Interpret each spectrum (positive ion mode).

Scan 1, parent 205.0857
135.0803 100.0 (C9H11O+ (C3H2O2 lost))
135.1166 31.2
149.1323 28.8
205.0875 27.2 (C12H13O3+ precursor)
121.1011 26.8 (C9H13+ (C3O3 lost))
177.0907 17.3 (C11H13O2+ (CO lost))
149.0596 17.0 (C9H9O2+ (C3H4O lost))
107.0490 16.8 (C7H7O+ (C5H6O2 lost))
177.1272 16.2
149.0958 15.8 (C10H13O+ (C2O2 lost))
107.0855 15.6 (C8H11+ (C4H2O3 lost))
109.1012 14.0
163.1116 12.1
163.1481 11.2
Assignment: Composition C12H13O3+; not identified further. Confidence 0.94. Retention 22.9 min.

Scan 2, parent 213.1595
153.1384 100.0 (C9H17N2+ (C2H4O2 lost))
98.0964 66.3 (C6H12N+)
112.1120 45.4 (C7H14N+)
213.1591 37.4 (C11H21N2O2+ precursor)
138.1275 22.4 (C9H16N+ (C2H5NO2 lost))
96.0808 8.6 (C6H10N+)
114.0913 4.3 (C6H12NO+ (C5H9NO lost))
100.1120 3.2
113.1073 2.9
154.1223 2.8
156.1380 2.8
95.0856 2.7
196.1692 2.6
99.0803 2.3
Assignment: Likely formula C11H20N2O2 ([M+H]+, ion C11H21N2O2+). Confidence 0.90. Retention 26.7 min.

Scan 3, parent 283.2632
283.2630 100.0 (C18H35O2+ precursor)
265.2524 20.8 (C18H33O+ (H2O lost))
95.0855 9.5 (C7H11+)
97.1012 8.1 (C7H13+)
109.1012 7.4 (C8H13+)
247.2418 6.0 (C18H31+ (2 H2O lost))
135.1167 5.5 (C10H15+)
123.1169 4.6 (C9H15+)
111.1169 4.4 (C8H15+)
149.1323 4.3 (C11H17+)
121.1012 3.8 (C9H13+)
107.0855 3.1 (C8H11+)
163.1483 2.7
248.2460 2.5
Assignment: Likely formula C18H34O2 ([M+H]+, ion C18H35O2+). Confidence 0.91. Retention 25.3 min.

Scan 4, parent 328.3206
328.3207 100.0 (C20H42NO2+ precursor)
267.2680 22.2 (C18H35O+ (C2H7NO lost))
282.3153 20.9 (C19H40N+ (CH2O2 lost))
310.3106 7.6 (C20H40NO+ (H2O lost))
300.2896 3.3 (C18H38NO2+ (C2H4 lost))
298.3105 2.2 (C19H40NO+ (CH2O lost))
282.2791 2.2 (C18H36NO+ (C2H6O lost))
95.0855 1.3 (C7H11+)
280.3001 1.0 (C19H38N+ (CH4O2 lost))
216.1467 0.9
268.3006 0.8
109.1010 0.8
123.1170 0.7
97.1012 0.6
Assignment: Likely formula C20H41NO2 ([M+H]+, ion C20H42NO2+). Confidence 0.99. Retention 25.6 min.
Candidates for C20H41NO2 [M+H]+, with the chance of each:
NAE 18:0, CCCCCCCCCCCCCCCCCC(=O)NCCO: 14%
not listed: 86%

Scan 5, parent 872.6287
309.2787 100.0 (C20H37O2+)
133.0859 13.1 (C6H13O3+)
177.1119 2.4
353.3047 2.2
Assignment: Likely formula C44H86O15 ([M+NH4]+, ion C44H90NO15+). Confidence 0.91. Retention 24.1 min.
Candidates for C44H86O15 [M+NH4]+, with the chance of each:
CCCCCCCCC=CCCCCCCCC(=O)OCCOCCOCCOCCOCCOCCOCCOCCOCCOCCOCCOCCOCCO (in silico): 20%
not listed: 80%

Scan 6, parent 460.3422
195.1376 100.0 (C12H19O2+)
387.2524 19.0 (C24H35O4+ (C4H11N lost))
404.2073 16.7
331.1894 5.7 (C20H27O4+)
442.3356 4.8
151.1477 3.5
109.1013 3.3
403.2050 3.1
139.0752 2.9
414.3437 2.3
348.1426 2.2
Assignment: Composition C28H46NO4+; not identified further. Confidence 0.93. Retention 25.7 min.
Candidates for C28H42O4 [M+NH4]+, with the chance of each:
CC(C)(C)c1cc(OOc2cc(C(C)(C)C)c(O)c(C(C)(C)C)c2)cc(C(C)(C)C)c1O: 21%
not listed: 79%

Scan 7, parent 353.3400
109.1012 100.0 (C8H13+)
123.1168 75.7 (C9H15+)
151.1479 55.8 (C11H19+)
111.1168 51.1 (C8H15+)
97.1012 47.7 (C7H13+)
95.0855 45.5 (C7H11+)
137.1324 40.2 (C10H17+)
191.1791 31.7 (C14H23+)
149.1323 24.1 (C11H17+)
165.1635 16.8 (C12H21+)
127.1117 14.8 (C8H15O+)
125.1323 14.2 (C9H17+)
193.1945 13.0 (C14H25+)
177.1635 12.4 (C13H21+)
Assignment: Likely formula C23H44O2 ([M+H]+, ion C23H45O2+). Confidence 0.93. Retention 25.6 min.

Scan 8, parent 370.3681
352.3574 100.0 (C23H46NO+ (H2O lost))
310.3104 61.1 (C20H40NO+ (C3H8O lost))
324.3260 52.8 (C21H42NO+ (C2H6O lost))
195.0363 45.6
127.1118 31.4 (C8H15O+)
155.1432 22.2 (C10H19O+)
183.1740 19.8 (C12H23O+)
99.0807 15.4 (C6H11O+)
181.0263 12.2
109.1011 12.1 (C8H13+)
342.3350 11.8 (C21H44NO2+ (C2H4 lost))
116.9682 11.7
282.3163 9.2 (C19H40N+ (C4H8O2 lost))
311.2851 8.6
Assignment: Best ion formula, uncertain: C23H48NO2+. Confidence 0.68. Retention 24.7 min.

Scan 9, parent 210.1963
153.1384 100.0 (C9H17N2+ (C3H7N lost))
138.1276 41.7 (C9H16N+ (C3H8N2 lost))
210.1960 19.8 (C12H24N3+ precursor)
98.0964 16.6 (C6H12N+)
113.1073 11.4 (C6H13N2+ (C6H11N lost))
193.1695 8.0 (C12H21N2+ (NH3 lost))
96.0809 4.4 (C6H10N+)
150.0910 3.5
148.1117 2.8
149.1200 2.4
164.1072 2.2
192.1370 2.1
Assignment: Likely formula C12H23N3 ([M+H]+, ion C12H24N3+). Confidence 0.85. Retention 25.3 min.

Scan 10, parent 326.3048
326.3066 100.0 (C20H40NO2+ precursor)
284.2943 90.8 (C18H38NO+ (C2H2O lost))
267.2678 61.3 (C18H35O+ (C2H5NO lost))
109.1011 27.8 (C8H13+)
95.0855 21.7 (C7H11+)
97.1012 17.6 (C7H13+)
255.2678 15.7 (C17H35O+ (C3H5NO lost))
266.2841 13.9 (C18H36N+ (C2H4O2 lost))
308.2944 13.0 (C20H38NO+ (H2O lost))
123.1167 12.4 (C9H15+)
298.3103 9.2 (C19H40NO+ (CO lost))
249.2568 9.0 (C18H33+ (C2H7NO2 lost))
111.1169 8.3 (C8H15+)
296.2938 5.8 (C19H38NO+ (CH2O lost))
Assignment: Likely formula C20H39NO2 ([M+H]+, ion C20H40NO2+). Confidence 0.93. Retention 26.2 min.
Candidates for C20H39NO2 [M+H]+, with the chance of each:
N-(2-oxoethyl)octadecanamide, CCCCCCCCCCCCCCCCCC(=O)NCC=O: 36%
not listed: 64%

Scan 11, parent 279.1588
149.0233 100.0 (C8H5O3+)
109.1012 6.0 (C8H13+)
95.0855 4.2 (C7H11+)
123.1168 3.7 (C9H15+)
137.1326 3.1 (C10H17+)
121.1013 2.5 (C9H13+)
261.2592 2.3
125.0959 2.1 (C8H13O+)
Assignment: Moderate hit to Dibutyl phthalate, CCCCOC(=O)c1ccccc1C(=O)OCCCC; C16H22O4 as [M+H]+. The formula is firmer than the structure. Class: Benzene and substituted derivatives. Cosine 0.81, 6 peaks. Retention 24.2 min.

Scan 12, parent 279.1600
149.0231 100.0 (C8H5O3+)
109.1010 5.0 (C8H13+)
261.2205 3.4
95.0855 3.3 (C7H11+)
137.1320 3.1 (C10H17+)
123.1169 2.9 (C9H15+)
121.1009 2.2 (C9H13+)
111.1173 2.0
197.1501 2.0
Assignment: Level 3: C16H22O4 | [M+H]+ | Dibutyl phthalate or isomer | CCCCOC(=O)c1ccccc1C(=O)OCCCC. (Benzenoids / Benzene and substituted derivatives). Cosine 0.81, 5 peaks. Retention 22.8 min.

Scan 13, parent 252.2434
140.1434 100.0 (C9H18N+)
153.1385 48.6 (C9H17N2+ (C6H13N lost))
252.2445 21.8 (C15H30N3+ precursor)
195.1853 19.8 (C12H23N2+ (C3H7N lost))
180.1745 13.7 (C12H22N+ (C3H8N2 lost))
138.1277 9.6 (C9H16N+)
155.1542 4.9 (C9H19N2+ (C6H11N lost))
98.0964 4.5 (C6H12N+)
113.1074 2.3
196.1721 2.0
Assignment: Likely formula C15H29N3 ([M+H]+, ion C15H30N3+). Confidence 0.98. Retention 25.5 min.

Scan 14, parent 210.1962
153.1384 100.0 (C9H17N2+ (C3H7N lost))
138.1275 44.2 (C9H16N+ (C3H8N2 lost))
210.1957 20.5 (C12H24N3+ precursor)
98.0964 18.2 (C6H12N+)
113.1073 11.0 (C6H13N2+ (C6H11N lost))
193.1693 8.0 (C12H21N2+ (NH3 lost))
96.0809 4.0
192.1374 3.2
150.0913 2.7
148.1115 2.6
149.1192 2.4
150.1268 2.2
Assignment: Likely formula C12H23N3 ([M+H]+, ion C12H24N3+). Confidence 0.85. Retention 22.9 min.

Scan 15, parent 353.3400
109.1011 100.0 (C8H13+)
151.1478 86.2 (C11H19+)
335.2942 84.6
123.1168 82.0 (C9H15+)
111.1168 67.0 (C8H15+)
95.0855 60.8 (C7H11+)
97.1012 59.2 (C7H13+)
137.1323 51.9 (C10H17+)
165.1635 31.1 (C12H21+)
191.1790 31.1 (C14H23+)
225.2211 30.6 (C15H29O+)
149.1322 27.3 (C11H17+)
125.1322 23.1 (C9H17+)
127.1116 22.1 (C8H15O+)
Assignment: Likely formula C23H44O2 ([M+H]+, ion C23H45O2+). Confidence 0.90. Retention 26.7 min.

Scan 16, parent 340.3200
267.2681 100.0 (C18H35O+ (C3H7NO lost))
298.3103 23.6 (C19H40NO+ (C2H2O lost))
280.2997 21.9 (C19H38N+ (C2H4O2 lost))
312.3259 20.4 (C20H42NO+ (CO lost))
340.3234 18.2 (C21H42NO2+ precursor)
95.0856 7.3 (C7H11+)
109.1012 6.8 (C8H13+)
322.3097 4.4 (C21H40NO+ (H2O lost))
97.1012 4.2 (C7H13+)
266.2843 3.8
123.1168 3.1
111.1168 2.6
Assignment: Likely formula C21H41NO2 ([M+H]+, ion C21H42NO2+). Confidence 0.86. Retention 25.8 min.

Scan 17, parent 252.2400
140.1434 100.0 (C9H18N+)
153.1385 47.5 (C9H17N2+ (C6H13N lost))
252.2439 24.1 (C15H30N3+ precursor)
195.1853 16.6 (C12H23N2+ (C3H7N lost))
180.1745 13.3 (C12H22N+ (C3H8N2 lost))
138.1277 8.5 (C9H16N+)
155.1542 4.9 (C9H19N2+ (C6H11N lost))
98.0965 3.7
113.1075 2.1
Assignment: Likely formula C15H29N3 ([M+H]+, ion C15H30N3+). Confidence 0.98. Retention 23.4 min.

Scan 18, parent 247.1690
247.1687 100.0 (C16H23O2+ precursor)
149.0959 35.5 (C10H13O+ (C6H10O lost))
151.0752 35.3 (C9H11O2+ (C7H12 lost))
177.0908 31.8 (C11H13O2+ (C5H10 lost))
191.1064 18.2 (C12H15O2+ (C4H8 lost))
135.0804 15.4 (C9H11O+)
149.0596 11.2 (C9H9O2+ (C7H14 lost))
165.0908 6.0 (C10H13O2+ (C6H10 lost))
229.1585 5.6 (C16H21O+ (H2O lost))
163.0751 5.4 (C10H11O2+ (C6H12 lost))
121.0647 4.9 (C8H9O+)
163.1115 4.7 (C11H15O+ (C5H8O lost))
123.0440 4.5 (C7H7O2+)
109.1012 4.4 (C8H13+)
Assignment: Composition C16H23O2+; not identified further. Confidence 1.00. Retention 22.9 min.

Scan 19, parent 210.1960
153.1385 100.0 (C9H17N2+ (C3H7N lost))
138.1276 34.5 (C9H16N+ (C3H8N2 lost))
98.0965 17.2 (C6H12N+)
210.1958 10.4 (C12H24N3+ precursor)
113.1074 10.2 (C6H13N2+ (C6H11N lost))
193.1695 8.1 (C12H21N2+ (NH3 lost))
96.0808 6.4 (C6H10N+)
150.0914 4.0
148.1122 2.8
192.1366 2.7
149.1197 2.4
164.1072 2.3
168.1383 2.2
Assignment: Likely formula C12H23N3 ([M+H]+, ion C12H24N3+). Confidence 0.85. Retention 24.3 min.

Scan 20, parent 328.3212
267.2682 100.0 (C18H35O+ (C2H7NO lost))
328.3216 25.5 (C20H42NO2+ precursor)
310.3106 8.0 (C20H40NO+ (H2O lost))
268.3004 7.6 (C18H38N+ (C2H4O2 lost))
300.2896 4.6 (C18H38NO2+ (C2H4 lost))
282.2795 3.6
95.0856 2.2
Assignment: Composition C20H42NO2+; not identified further. Confidence 1.00. Retention 24.4 min.

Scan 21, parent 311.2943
311.2921 100.0 (C20H39O2+ precursor)
109.1012 48.8 (C8H13+)
97.1012 27.5 (C7H13+)
268.2997 26.9
149.1323 26.2 (C11H17+)
123.1168 22.0 (C9H15+)
95.0856 20.5 (C7H11+)
111.1168 19.5 (C8H15+)
151.1479 18.4 (C11H19+)
269.3028 14.7
125.0959 14.1 (C8H13O+)
121.1011 13.6 (C9H13+)
191.1790 12.5
137.1324 8.8 (C10H17+)
Assignment: Composition C20H39O2+; not identified further. Confidence 1.00. Retention 26.5 min.

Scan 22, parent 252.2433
140.1433 100.0 (C9H18N+)
153.1385 49.2 (C9H17N2+ (C6H13N lost))
252.2439 22.1 (C15H30N3+ precursor)
195.1852 17.8 (C12H23N2+ (C3H7N lost))
180.1744 13.7 (C12H22N+ (C3H8N2 lost))
138.1276 9.3 (C9H16N+)
155.1541 5.2 (C9H19N2+ (C6H11N lost))
98.0965 4.3 (C6H12N+)
113.1074 2.6
Assignment: Likely formula C15H29N3 ([M+H]+, ion C15H30N3+). Confidence 0.98. Retention 26.6 min.

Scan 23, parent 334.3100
334.3088 100.0 (C22H40NO+ precursor)
194.1902 24.7 (C13H24N+)
306.3154 23.7 (C21H40N+ (CO lost))
180.1746 14.9 (C12H22N+)
208.2057 6.9 (C14H26N+)
138.1277 5.0 (C9H16N+)
124.1121 4.1 (C8H14N+)
316.2996 3.3 (C22H38N+ (H2O lost))
152.1435 3.3 (C10H18N+)
190.1589 2.7 (C13H20N+)
95.0856 2.5 (C7H11+)
110.0964 2.2 (C7H12N+)
166.1591 2.2 (C11H20N+)
109.1011 1.7 (C8H13+)
Assignment: Composition C22H40NO+; not identified further. Confidence 0.99. Retention 26.0 min.

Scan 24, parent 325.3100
123.1169 100.0 (C9H15+)
109.1012 99.8 (C8H13+)
95.0856 75.6 (C7H11+)
97.1012 59.2 (C7H13+)
137.1324 45.3 (C10H17+)
111.1169 36.7 (C8H15+)
121.1014 29.8 (C9H13+)
307.2986 29.2 (C21H39O+ (H2O lost))
163.1475 26.5 (C12H19+)
151.1483 25.6 (C11H19+)
165.1632 22.5 (C12H21+)
99.0804 22.0 (C6H11O+)
107.0855 21.3 (C8H11+)
149.1319 20.6 (C11H17+)
Assignment: Likely formula C21H40O2 ([M+H]+, ion C21H41O2+). Confidence 0.89. Retention 25.0 min.

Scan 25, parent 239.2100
239.2114 100.0 (C14H27N2O+ precursor)
182.1536 36.3 (C11H20NO+ (C3H7N lost))
222.1848 13.6 (C14H24NO+ (NH3 lost))
196.1692 11.9 (C12H22NO+ (C2H5N lost))
221.2010 8.6 (C14H25N2+ (H2O lost))
124.1120 7.8 (C8H14N+)
164.1432 6.4 (C11H18N+ (C3H9NO lost))
139.1116 6.0 (C9H15O+)
138.1275 5.9 (C9H16N+)
126.1277 4.4 (C8H16N+)
98.0965 4.2 (C6H12N+)
125.0960 4.2 (C8H13O+)
127.1309 2.8
139.1228 2.6 (C8H15N2+)
Assignment: Composition C14H27N2O+; not identified further. Confidence 0.95. Retention 26.7 min.

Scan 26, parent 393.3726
109.1012 100.0 (C8H13+)
123.1168 62.9 (C9H15+)
95.0856 39.8 (C7H11+)
151.1479 38.9 (C11H19+)
137.1324 29.6 (C10H17+)
97.1011 21.3 (C7H13+)
376.2595 18.2
149.0596 16.1
111.1168 15.1 (C8H15+)
149.1324 14.1 (C11H17+)
165.1635 11.1 (C12H21+)
121.1010 10.9 (C9H13+)
127.1116 10.5 (C8H15O+)
163.1480 10.1 (C12H19+)
Assignment: Best ion formula, uncertain: C26H49O2+. Confidence 0.56. Retention 23.4 min.

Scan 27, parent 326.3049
267.2680 100.0 (C18H35O+ (C2H5NO lost))
298.3103 28.3 (C19H40NO+ (CO lost))
326.3058 22.0 (C20H40NO2+ precursor)
308.2944 6.0 (C20H38NO+ (H2O lost))
Assignment: Likely formula C20H39NO2 ([M+H]+, ion C20H40NO2+). Confidence 0.74. Retention 24.9 min.
Candidates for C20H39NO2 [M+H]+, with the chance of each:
N-(2-oxoethyl)octadecanamide, CCCCCCCCCCCCCCCCCC(=O)NCC=O: 20%
not listed: 80%

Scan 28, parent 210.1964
153.1384 100.0 (C9H17N2+ (C3H7N lost))
138.1276 45.0 (C9H16N+ (C3H8N2 lost))
210.1960 20.4 (C12H24N3+ precursor)
98.0964 17.1 (C6H12N+)
113.1073 12.0 (C6H13N2+ (C6H11N lost))
193.1697 8.6 (C12H21N2+ (NH3 lost))
96.0809 4.1 (C6H10N+)
148.1121 3.7
150.0915 2.8
192.1378 2.4
164.1064 2.2
Assignment: Likely formula C12H23N3 ([M+H]+, ion C12H24N3+). Confidence 0.85. Retention 26.4 min.

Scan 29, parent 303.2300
303.2316 100.0 (C20H31O2+ precursor)
285.2211 14.1 (C20H29O+ (H2O lost))
149.0596 13.6 (C9H9O2+)
177.0907 10.9 (C11H13O2+)
247.1690 10.2 (C16H23O2+ (C4H8 lost))
201.1271 9.6 (C14H17O+)
135.0803 7.3 (C9H11O+)
191.1063 4.7 (C12H15O2+)
229.1588 2.9 (C16H21O+ (C4H10O lost))
151.0750 2.4 (C9H11O2+)
137.1324 2.3 (C10H17+)
149.0958 2.2 (C10H13O+)
245.1898 2.2 (C17H25O+ (C3H6O lost))
233.1530 2.1 (C15H21O2+ (C5H10 lost))
Assignment: Composition C20H31O2+; not identified further. Confidence 0.99. Retention 26.5 min.

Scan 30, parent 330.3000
282.2791 100.0 (C18H36NO+ (CH4O2 lost))
294.2781 66.8 (C19H36NO+ (2 H2O lost))
97.1012 56.5 (C7H13+)
300.2894 50.9 (C18H38NO2+ (CH2O lost))
312.2899 46.0 (C19H38NO2+ (H2O lost))
111.1168 40.4 (C8H15+)
312.3259 40.2
246.1566 29.5
95.0854 17.6 (C7H11+)
269.2731 16.3
130.0861 15.8 (C6H12NO2+)
264.2682 14.0 (C18H34N+ (CH6O3 lost))
218.1253 12.0
265.2524 11.3 (C18H33O+ (CH7NO2 lost))
Assignment: Likely formula C19H39NO3 ([M+H]+, ion C19H40NO3+). Confidence 0.85. Retention 23.4 min.

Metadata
Organism or sample type: Homo sapiens
MS platform: LTQ Orbitrap Velos
Study design: Lipidomics of primary human airway epithelial cells infected with icMERS-CoV or mock-infected, sampled over a 0-48 h time course. The study asks how the host lipid profile changes during coronavirus infection.
Preparation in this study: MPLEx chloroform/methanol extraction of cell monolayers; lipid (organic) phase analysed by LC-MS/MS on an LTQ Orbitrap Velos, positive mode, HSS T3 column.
Treatment: mock infection
Material: primary human airway epithelial cells
Method: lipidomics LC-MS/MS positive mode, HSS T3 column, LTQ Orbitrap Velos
Time: 36 h
Title: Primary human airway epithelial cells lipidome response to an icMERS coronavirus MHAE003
